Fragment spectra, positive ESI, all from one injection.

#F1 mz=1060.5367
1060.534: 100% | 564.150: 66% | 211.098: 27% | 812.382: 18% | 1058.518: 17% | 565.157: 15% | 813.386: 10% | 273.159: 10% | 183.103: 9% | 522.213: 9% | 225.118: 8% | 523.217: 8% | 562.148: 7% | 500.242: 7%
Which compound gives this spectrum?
No annotation. Eluted at 297 s.

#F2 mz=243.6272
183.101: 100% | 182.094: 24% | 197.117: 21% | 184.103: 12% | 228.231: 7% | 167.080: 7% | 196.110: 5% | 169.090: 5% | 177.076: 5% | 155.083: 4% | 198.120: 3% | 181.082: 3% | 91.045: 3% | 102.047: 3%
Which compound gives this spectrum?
Unassigned. Eluted at 270 s.

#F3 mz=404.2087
105.070: 100% C8H9+ | 121.065: 84% C8H9O+ | 93.070: 27% C7H9+ | 111.045: 11% | 106.074: 9% | 129.055: 8% C6H9O3+ | 91.055: 8% | 122.069: 5% | 103.054: 4% C8H7+ | 119.049: 4% C8H7O+ | 147.067: 4% | 353.248: 4% | 143.086: 3% | 157.100: 3%
Best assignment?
C22H30NO6+; most likely C22H26O6 as [M+NH4]+. No structure assigned. Estimated probability 0.94. Eluted at 316 s.
Chance of each structure for C22H26O6 [M+NH4]+: Cc1ccc(C2OC3COC(c4ccc(C)cc4)OC3C(C(O)CO)O2)cc1 (47%); Cc1ccc(C2OCC(C(O)C(O)C3COC(c4ccc(C)cc4)O3)O2)cc1 (9%); Cc1ccccc1C1OC2COC(c3ccccc3C)OC2C(C(O)CO)O1 (4%); Cc1ccc(C2OCC(C3OC(c4ccc(C)cc4)OC3C(O)CO)O2)cc1 (3%); not listed (37%)

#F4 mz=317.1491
229.133: 100% C14H17N2O+ (C3H4O3 lost) | 257.127: 74% C15H17N2O2+ (C2H4O2 lost) | 271.142: 21% C16H19N2O2+ (CH2O2 lost) | 201.137: 19% C13H17N2+ | 230.136: 18% | 214.109: 14% C13H14N2O+• | 212.105: 9% | 227.118: 8% C14H15N2O+ (C3H6O3 lost) | 258.132: 8% | 202.120: 7% | 289.155: 7% C16H21N2O3+ (CO lost) | 186.117: 7% | 188.108: 7% | 226.123: 6% C15H16NO+ (C2H5NO3 lost)
Annotation?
C17H21N2O4+; most likely C17H20N2O4 as [M+H]+. No structure assigned. Estimated probability 0.95. Eluted at 271 s.

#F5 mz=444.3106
136.075: 100% C8H10NO+ | 165.054: 65% C9H9O3+ | 182.080: 32% C9H12NO3+ | 119.048: 14% C8H7O+ | 123.044: 13% C7H7O2+ | 147.044: 11% C9H7O2+ | 137.077: 8% | 166.057: 7% | 183.084: 3% | 91.055: 3% C7H7+
Annotation?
Lipid FA 18:2 amide of tyrosine (C27H41NO4, [M+H]+), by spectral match. Double-bond position and branching are not determined. Eluted at 433 s.

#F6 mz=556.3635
337.253: 100% C24H33O+ | 166.086: 86% C9H12NO2+ | 502.331: 69% C33H44NO3+ (3 H2O lost) | 319.244: 34% | 120.080: 31% C8H10N+ phenylalanine immonium | 503.334: 28% | 338.255: 26% | 209.132: 23% C16H17+ | 227.143: 21% C16H19O+ | 248.128: 19% C14H18NO3+ | 213.165: 13% | 199.148: 13% C15H19+ | 320.246: 13% | 227.179: 12% C17H23+
Which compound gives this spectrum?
[M+H]+ of Phe-CA (C33H49NO6); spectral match. C(=O)(O)C(Cc1ccccc1)NC(=O)CCC(C)C1CCC2C3C(O)CC4CC(O)CCC4(C)C3CC(O)C12C. Eluted at 334 s.

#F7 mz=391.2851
355.262: 100% C24H35O2+ (2 H2O lost) | 159.117: 72% C12H15+ | 133.101: 42% C10H13+ | 199.147: 33% C15H19+ | 147.117: 30% C11H15+ | 161.132: 28% C12H17+ | 213.164: 28% C16H21+ | 145.101: 27% C11H13+ | 185.131: 20% C14H17+ | 337.250: 20% C24H33O+ (3 H2O lost) | 173.132: 20% C13H17+ | 201.164: 18% C15H21+ | 373.274: 18% C24H37O3+ (H2O lost) | 177.127: 17% C12H17O+
Which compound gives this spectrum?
C24H39O4+; most likely C24H38O4 as [M+H]+. No structure assigned. Likely class: Steroids and steroid derivatives. Estimated probability 0.79. Eluted at 330 s.
Chance of each structure for C24H38O4 [M+H]+: CC(CCC(=O)O)C1CCC2C3CC(=O)C4CC(O)CCC4(C)C3CCC12C (9%); 3beta,7beta-Dihydroxychol-5-en-24-oic Acid, CC(CCC(=O)O)C1CCC2C3C(O)C=C4CC(O)CCC4(C)C3CCC12C (5%); not listed (86%)

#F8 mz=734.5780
554.512: 100% C34H68NO4+ | 282.278: 85% C18H36NO+ | 555.518: 34% | 264.267: 33% C18H34N+ | 300.290: 31% C18H38NO2+ | 572.523: 24% C34H70NO5+ | 536.504: 23% C34H66NO3+ | 283.283: 15% | 272.260: 12% | 265.258: 9% | 301.296: 9% | 556.519: 8% | 573.525: 8% | 252.267: 6% C17H34N+
Which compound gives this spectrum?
C40H80NO10+; most likely C40H79NO10 as [M+H]+. No structure assigned. Likely class: Sphingolipids. Estimated probability 0.99. Eluted at 552 s.

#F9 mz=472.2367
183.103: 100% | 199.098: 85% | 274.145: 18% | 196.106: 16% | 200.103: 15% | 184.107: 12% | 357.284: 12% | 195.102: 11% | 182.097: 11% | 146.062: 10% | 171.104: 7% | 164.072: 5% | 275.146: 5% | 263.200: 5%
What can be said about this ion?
No confident match or formula. Eluted at 310 s.

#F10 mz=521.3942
521.395: 100% precursor | 485.374: 99% C30H49N2O3+ (2 H2O lost) | 503.384: 99% C30H51N2O4+ (H2O lost) | 147.113: 46% C6H15N2O2+ | 130.086: 39% C6H12NO2+ | 486.377: 39% | 504.387: 36% | 211.134: 36% | 129.101: 34% C6H13N2O+ | 339.265: 31% | 212.136: 29% | 120.081: 19% | 183.104: 19% | 321.259: 18%
Best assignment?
Tentative: Lys-CDCA (C30H52N2O5, [M+H]+), CC(CCC(=O)NC(CCCCN)C(=O)O)C1CCC2C3C(O)CC4CC(O)CCC4(C)C3CCC12C, or a close isomer. Could also be Lys-DCA (CC(CCC(=O)NC(CCCCN)C(=O)O)C1CCC2C3CCC4CC(O)CCC4(C)C3CC(O)C12C). Eluted at 260 s.

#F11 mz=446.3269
136.075: 100% C8H10NO+ | 165.054: 80% C9H9O3+ | 151.074: 75% C9H11O2+ | 182.080: 34% C9H12NO3+ | 191.106: 28% C12H15O2+ | 430.344: 19% | 119.048: 17% C8H7O+ | 123.043: 17% C7H7O2+ | 147.043: 14% C9H7O2+ | 177.090: 12% C11H13O2+ | 166.057: 10% | 152.080: 9% | 205.124: 9% | 137.078: 8%
Best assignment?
The ion is C27H44NO4+. Estimated probability 1.00. Eluted at 458 s.

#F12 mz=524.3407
488.319: 100% C29H46NO3S+ (2 H2O lost) | 150.058: 94% C5H12NO2S+ | 339.268: 85% C24H35O+ | 321.257: 51% | 489.321: 25% | 340.273: 21% | 229.158: 21% C16H21O+ | 211.148: 19% C16H19+ | 133.031: 18% C5H9O2S+ | 215.179: 16% C16H23+ | 232.098: 14% C10H18NO3S+ | 199.149: 13% C15H19+ | 225.164: 12% C17H21+ | 213.160: 12%
Annotation?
Neutral formula C29H49NO5S ([M+H]+); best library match Met-DCA, SMILES CSCCC(NC(=O)CCC(C)C1CCC2C3CCC4CC(O)CCC4(C)C3CC(O)C12C)C(=O)O. Stereochemistry is not determined. Eluted at 355 s.

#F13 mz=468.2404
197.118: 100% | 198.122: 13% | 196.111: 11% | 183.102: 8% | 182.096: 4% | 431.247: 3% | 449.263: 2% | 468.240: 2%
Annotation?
Not annotated. Eluted at 331 s.

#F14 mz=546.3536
156.076: 100% C6H10N3O2+ | 546.354: 94% precursor | 110.071: 39% C5H8N3+ | 528.344: 15% C30H46N3O5+ (H2O lost) | 529.346: 7% | 157.078: 7% | 510.338: 7% | 197.116: 4% C11H17O3+ | 511.342: 3% | 492.325: 3% | 500.351: 3% | 241.144: 2% | 464.327: 2%
Identity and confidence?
C30H48N3O6+; most likely C30H47N3O6 as [M+H]+. No structure assigned. Likely class: Steroids and steroid derivatives. Estimated probability 0.97. Eluted at 238 s.
Chance of each structure for C30H47N3O6 [M+H]+: His-CA, CC(CCC(=O)NC(Cc1cnc[nH]1)C(=O)O)C1CCC2C3C(O)CC4CC(O)CCC4(C)C3CC(O)C12C (14%); His-bMCA, CC(CCC(=O)NC(Cc1cnc[nH]1)C(=O)O)C1CCC2C3C(O)C(O)C4CC(O)CCC4(C)C3CCC12C (in silico) (8%); not listed (78%)

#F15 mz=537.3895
501.369: 100% C30H49N2O4+ (2 H2O lost) | 537.390: 98% precursor | 519.378: 68% C30H51N2O5+ (H2O lost) | 147.113: 64% C6H15N2O2+ | 130.086: 44% C6H12NO2+ | 502.372: 30% | 483.356: 24% C30H47N2O3+ (3 H2O lost) | 84.081: 23% C5H10N+ | 520.382: 15% | 535.372: 13% | 129.103: 12% C6H13N2O+ | 161.132: 10% C12H17+ | 337.251: 10% | 229.153: 9% C11H21N2O3+
Annotation?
C30H53N2O6+; most likely C30H52N2O6 as [M+H]+. No structure assigned. Likely class: Steroids and steroid derivatives. Estimated probability 0.96. Eluted at 246 s.

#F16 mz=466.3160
337.252: 100% C24H33O+ | 159.116: 44% C12H15+ | 355.262: 41% C24H35O2+ | 319.241: 40% C24H31+ | 412.283: 34% C26H38NO3+ (3 H2O lost) | 199.148: 31% C15H19+ | 161.132: 29% C12H17+ | 147.116: 28% C11H15+ | 213.163: 25% C16H21+ | 211.148: 24% C16H19+ | 173.132: 21% C13H17+ | 338.256: 20% | 185.133: 20% C14H17+ | 309.258: 19% C23H33+
Which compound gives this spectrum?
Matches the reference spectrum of glycohyocholic acid. Formula C26H43NO6, ion [M+H]+, structure CC(CCC(=O)NCC(=O)O)C1CCC2C3C(O)C(O)C4CC(O)CCC4(C)C3CCC12C. Isomers are not excluded. Eluted at 269 s.

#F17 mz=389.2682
353.247: 100% C24H33O2+ (2 H2O lost) | 371.258: 36% C24H35O3+ (H2O lost) | 225.163: 33% C17H21+ | 199.146: 23% | 197.133: 23% C15H17+ | 211.147: 22% C16H19+ | 354.251: 22% | 145.101: 22% C11H13+ | 159.117: 21% C12H15+ | 157.100: 21% C12H13+ | 335.235: 19% C24H31O+ (3 H2O lost) | 183.115: 19% C14H15+ | 185.132: 17% C14H17+ | 341.245: 16% C23H33O2+ (CH4O2 lost)
Annotation?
The ion is C24H37O4+. Estimated probability 0.99. Eluted at 255 s.

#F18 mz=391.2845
309.258: 100% C23H33+ (CH6O4 lost) | 355.263: 62% C24H35O2+ (2 H2O lost) | 145.101: 57% C11H13+ | 199.148: 32% C15H19+ | 337.252: 25% C24H33O+ (3 H2O lost) | 215.179: 24% C16H23+ | 201.163: 23% C15H21+ | 310.260: 23% | 213.164: 22% C16H21+ | 149.132: 21% C11H17+ | 147.116: 16% C11H15+ | 159.117: 15% C12H15+ | 227.179: 15% C17H23+ | 245.153: 12% C16H21O2+
Best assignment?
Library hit: 12-Ketolithocholic acid; C24H38O4; [M+H]+; CC(CCC(=O)O)C1CCC2C3CCC4CC(O)CCC4(C)C3CC(=O)C12C. Compound class: Lipids and lipid-like molecules / Steroids and steroid derivatives. Eluted at 339 s.

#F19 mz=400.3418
400.341: 100% precursor | 85.028: 52% C4H5O2+ | 341.268: 33% C20H37O4+ (C3H9N lost) | 144.100: 19% | 296.293: 8% C19H38NO+ | 199.073: 7% | 342.272: 6% | 135.113: 5% | 162.111: 4% | 275.256: 4% C16H35O3+ | 175.146: 4% | 240.242: 3% | 239.240: 3% | 283.261: 3% C18H35O2+
What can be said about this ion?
The ion is C23H46NO4+. Likely class: Fatty Acyls. Estimated probability 1.00. Eluted at 400 s.

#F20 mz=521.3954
485.374: 100% C30H49N2O3+ (2 H2O lost) | 521.395: 79% precursor | 503.384: 77% C30H51N2O4+ (H2O lost) | 486.378: 30% | 147.113: 29% C6H15N2O2+ | 504.388: 23% | 129.102: 20% C6H13N2O+ | 339.268: 19% | 130.086: 18% C6H12NO2+ | 321.258: 12% | 229.157: 8% C16H21O+ | 84.081: 5% C5H10N+ | 487.379: 5% | 467.363: 5% C30H47N2O2+ (3 H2O lost)
Which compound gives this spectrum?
Neutral formula C30H52N2O5 ([M+H]+); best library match Lys-DCA, SMILES C12(C)CCC(O)CC1CCC1C2CC(O)C2(C)C(C(C)CCC(=O)NC(CCCCN)C(=O)O)CCC12. Could also be Lys-CDCA (CC(CCC(=O)NC(CCCCN)C(=O)O)C1CCC2C3C(O)CC4CC(O)CCC4(C)C3CCC12C). Eluted at 286 s.

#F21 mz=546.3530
156.076: 100% C6H10N3O2+ | 546.353: 76% precursor | 110.071: 39% C5H8N3+ | 197.118: 16% | 528.342: 14% C30H46N3O5+ (H2O lost) | 157.080: 8% | 529.351: 7% | 510.328: 6% C30H44N3O4+ (2 H2O lost) | 511.344: 5% | 183.099: 4% | 544.340: 4% | 468.305: 4% | 198.122: 4% | 180.100: 3%
Annotation?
C30H48N3O6+; most likely C30H47N3O6 as [M+H]+. No structure assigned. Estimated probability 0.96. Eluted at 234 s.
Chance of each structure for C30H47N3O6 [M+H]+: CC(CCC(=O)O)C1CCC2C3C(O)CC4CC(NC(Cc5cnc[nH]5)C(=O)O)CCC4(C)C3CC(O)C12C (27%); His-bMCA, CC(CCC(=O)NC(Cc1cnc[nH]1)C(=O)O)C1CCC2C3C(O)C(O)C4CC(O)CCC4(C)C3CCC12C (in silico) (6%); not listed (67%)

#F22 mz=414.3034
133.031: 100% C5H9O2S+ | 104.053: 48% C4H10NS+ | 150.057: 41% C5H12NO2S+ | 366.299: 26% C22H40NO3+ (CH4S lost) | 320.294: 12% C21H38NO+ (C2H6O2S lost) | 121.101: 11% C9H13+ | 102.053: 10% | 135.116: 7% C10H15+ | 367.301: 6% | 151.056: 6% C9H11S+ | 321.299: 6% | 106.050: 5% C3H8NO3+ | 152.054: 4% | 212.134: 4%
What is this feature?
Tentative: FA 18:1 amide of methionine (C23H43NO3S, [M+H]+). Eluted at 484 s.

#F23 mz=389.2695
353.248: 100% C24H33O2+ (2 H2O lost) | 355.264: 85% | 159.116: 68% C12H15+ | 161.133: 64% C12H17+ | 147.116: 63% C11H15+ | 199.148: 61% C15H19+ | 215.179: 57% C16H23+ | 211.148: 53% C16H19+ | 187.147: 53% C14H19+ | 201.163: 51% C15H21+ | 133.100: 50% C10H13+ | 356.294: 49% | 371.258: 49% C24H35O3+ (H2O lost) | 213.164: 47% C16H21+
Which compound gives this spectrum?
The ion is C24H37O4+. Likely class: Steroids and steroid derivatives. Estimated probability 1.00. Eluted at 329 s.

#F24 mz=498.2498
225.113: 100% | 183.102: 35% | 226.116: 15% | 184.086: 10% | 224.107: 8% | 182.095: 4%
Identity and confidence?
No confident match or formula. Eluted at 348 s.

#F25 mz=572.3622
182.082: 100% C9H12NO3+ | 136.076: 66% C8H10NO+ | 165.055: 47% C9H9O3+ | 337.255: 19% C17H37O6+ | 183.086: 11% | 319.244: 10% | 355.262: 9% C24H35O2+ | 147.044: 8% C9H7O2+ | 518.326: 8% C33H44NO4+ (3 H2O lost) | 536.342: 8% | 338.258: 7% | 123.044: 7% C7H7O2+ | 159.116: 6% C12H15+ | 197.120: 6%
Which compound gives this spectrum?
[M+H]+ of C33H49NO7: Tyr-CA, CC(CCC(=O)NC(Cc1ccc(O)cc1)C(=O)O)C1CCC2C3C(O)CC4CC(O)CCC4(C)C3CC(O)C12C, or an isomer much like it. Likely class: Steroids and steroid derivatives. Estimated probability 0.92. Eluted at 288 s.
Chance of each structure for C33H49NO7 [M+H]+: Tyr-CA, CC(CCC(=O)NC(Cc1ccc(O)cc1)C(=O)O)C1CCC2C3C(O)CC4CC(O)CCC4(C)C3CC(O)C12C (40%); CC(CCC(=O)NC(Cc1ccc(O)cc1)C(=O)O)C1C(O)CC2C3C(O)CC4CC(O)CCC4(C)C3CCC21C (in silico) (3%); not listed (57%)

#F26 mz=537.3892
537.389: 100% precursor | 501.369: 46% C30H49N2O4+ (2 H2O lost) | 147.112: 38% C6H15N2O2+ | 519.379: 38% C30H51N2O5+ (H2O lost) | 130.085: 29% C6H12NO2+ | 129.102: 28% C6H13N2O+ | 483.357: 20% C30H47N2O3+ (3 H2O lost) | 502.372: 16% | 337.252: 13% | 520.381: 12% | 84.080: 8% C5H10N+ | 484.361: 6% | 319.241: 5% | 338.255: 4%
Identity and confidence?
C30H53N2O6+; most likely C30H52N2O6 as [M+H]+. No structure assigned. Likely class: Steroids and steroid derivatives. Estimated probability 0.98. Eluted at 236 s.

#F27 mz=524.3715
184.073: 100% C5H15NO4P+ | 341.305: 33% C21H41O3+ | 104.106: 22% C5H14NO+ | 524.368: 15% precursor | 342.313: 7% C24H40N+ | 258.112: 7% | 354.299: 6% C21H40NO3+ | 506.368: 5% | 125.000: 5% C2H6O4P+ | 155.014: 5% | 185.075: 5% | 136.124: 4% | 184.116: 4% | 375.256: 4%
Best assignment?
LPC 18:0, C26H54NO7P, [M+H]+; lysophosphatidylcholine by its class-specific fragments. Eluted at 434 s.

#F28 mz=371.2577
353.246: 100% C24H33O2+ (H2O lost) | 371.257: 27% precursor | 211.147: 27% C16H19+ | 183.117: 23% C14H15+ | 159.116: 22% C12H15+ | 157.100: 21% C12H13+ | 252.186: 20% C19H24+• | 171.114: 20% | 197.132: 20% C15H17+ | 199.145: 19% | 145.100: 17% C11H13+ | 105.068: 17% | 185.131: 17% C14H17+ | 155.085: 17% C12H11+
Which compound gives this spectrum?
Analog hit: Cygnocholic acid | CC(CCC(=O)O)C1CC(O)C2C3C(O)CC4CC(O)CCC4(C)C3CCC12C | [M+H-2H2O]+ | delta -2.0157 | -H2. 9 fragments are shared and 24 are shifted. That gives C24H35O3+. Treat the relationship as a lead only. Eluted at 256 s.

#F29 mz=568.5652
282.279: 100% C18H36NO+ | 300.291: 84% C18H38NO2+ | 310.309: 43% C20H40NO+ | 312.324: 27% C20H42NO+ | 568.568: 25% precursor | 264.268: 23% C18H34N+ | 283.285: 20% | 301.298: 18% | 328.322: 16% C20H42NO2+ | 284.298: 14% | 164.918: 13% | 265.250: 12% C18H33O+ | 311.318: 12% | 270.279: 12% C17H36NO+
Which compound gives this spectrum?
The ion is C36H74NO3+. Estimated probability 0.92. Eluted at 607 s.

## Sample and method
Source: Mus musculus
Acquired on: impact
Material: caecum tissue
Extract: methanol-water (1:1)
Method: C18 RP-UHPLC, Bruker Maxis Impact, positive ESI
Health: healthy
Study: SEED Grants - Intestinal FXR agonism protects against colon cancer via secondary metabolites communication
